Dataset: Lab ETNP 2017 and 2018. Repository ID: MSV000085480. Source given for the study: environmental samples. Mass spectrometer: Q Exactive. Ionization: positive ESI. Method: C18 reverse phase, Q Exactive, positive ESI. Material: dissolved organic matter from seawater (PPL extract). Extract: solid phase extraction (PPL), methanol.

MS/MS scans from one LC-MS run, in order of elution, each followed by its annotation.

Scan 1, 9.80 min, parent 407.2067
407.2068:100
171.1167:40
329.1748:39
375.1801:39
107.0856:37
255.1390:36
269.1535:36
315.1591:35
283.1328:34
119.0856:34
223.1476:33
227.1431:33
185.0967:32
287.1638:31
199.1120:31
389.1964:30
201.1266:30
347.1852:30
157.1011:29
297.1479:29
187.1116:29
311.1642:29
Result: Likely formula C22H30O7 ([M+H]+, ion C22H31O7+).
Peak assignments: m/z 107.0856 C8H11+; m/z 119.0856 C9H11+; m/z 157.1011 C12H13+; m/z 171.1167 C13H15+; m/z 185.0967 C13H13O+; m/z 187.1116 C13H15O+; m/z 199.1120 C14H15O+; m/z 201.1266 C14H17O+; m/z 223.1476 C17H19+; m/z 227.1431 C16H19O+; m/z 269.1535 C18H21O2+; m/z 287.1638 C18H23O3+; m/z 297.1479 C19H21O3+; m/z 311.1642 C20H23O3+ (loss of C2H8O4); m/z 315.1591 C19H23O4+ (loss of C3H8O3); m/z 329.1748 C20H25O4+ (loss of C2H6O3); m/z 347.1852 C20H27O5+ (loss of C2H4O2); m/z 375.1801 C21H27O6+ (loss of CH4O); m/z 389.1964 C22H29O6+ (loss of H2O); m/z 407.2068 C22H31O7+ (precursor)

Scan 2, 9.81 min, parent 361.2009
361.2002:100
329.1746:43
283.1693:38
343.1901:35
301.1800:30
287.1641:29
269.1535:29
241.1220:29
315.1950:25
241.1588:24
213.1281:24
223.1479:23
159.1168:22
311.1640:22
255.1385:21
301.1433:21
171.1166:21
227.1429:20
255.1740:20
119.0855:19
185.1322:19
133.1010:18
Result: The ion is C21H29O5+.
Peak assignments: m/z 119.0855 C9H11+; m/z 133.1010 C10H13+; m/z 159.1168 C12H15+; m/z 171.1166 C13H15+; m/z 185.1322 C14H17+; m/z 213.1281 C15H17O+; m/z 223.1479 C17H19+; m/z 227.1429 C16H19O+; m/z 241.1220 C16H17O2+; m/z 241.1588 C17H21O+; m/z 255.1385 C17H19O2+; m/z 255.1740 C18H23O+; m/z 269.1535 C18H21O2+ (loss of C3H8O3); m/z 283.1693 C19H23O2+ (loss of C2H6O3); m/z 287.1641 C18H23O3+ (loss of C3H6O2); m/z 301.1433 C18H21O4+ (loss of C3H8O); m/z 301.1800 C19H25O3+ (loss of C2H4O2); m/z 311.1640 C20H23O3+ (loss of CH6O2); m/z 315.1950 C20H27O3+ (loss of CH2O2); m/z 329.1746 C20H25O4+ (loss of CH4O); m/z 343.1901 C21H27O4+ (loss of H2O); m/z 361.2002 C21H29O5+ (precursor)

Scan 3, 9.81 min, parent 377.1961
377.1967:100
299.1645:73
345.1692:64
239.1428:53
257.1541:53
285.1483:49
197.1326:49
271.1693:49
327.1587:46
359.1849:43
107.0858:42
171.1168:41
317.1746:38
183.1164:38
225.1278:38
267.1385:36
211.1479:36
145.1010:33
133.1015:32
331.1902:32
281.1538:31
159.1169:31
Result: Likely formula C21H28O6 ([M+H]+, ion C21H29O6+).
Peak assignments: m/z 107.0858 C8H11+; m/z 133.1015 C10H13+; m/z 145.1010 C11H13+; m/z 159.1169 C12H15+; m/z 171.1168 C13H15+; m/z 183.1164 C14H15+; m/z 197.1326 C15H17+; m/z 211.1479 C16H19+; m/z 225.1278 C16H17O+; m/z 239.1428 C17H19O+; m/z 257.1541 C17H21O2+; m/z 267.1385 C18H19O2+; m/z 271.1693 C18H23O2+; m/z 281.1538 C19H21O2+ (loss of C2H8O4); m/z 285.1483 C18H21O3+ (loss of C3H8O3); m/z 299.1645 C19H23O3+ (loss of C2H6O3); m/z 317.1746 C19H25O4+ (loss of C2H4O2); m/z 327.1587 C20H23O4+ (loss of CH6O2); m/z 331.1902 C20H27O4+ (loss of CH2O2); m/z 345.1692 C20H25O5+ (loss of CH4O); m/z 359.1849 C21H27O5+ (loss of H2O); m/z 377.1967 C21H29O6+ (precursor)
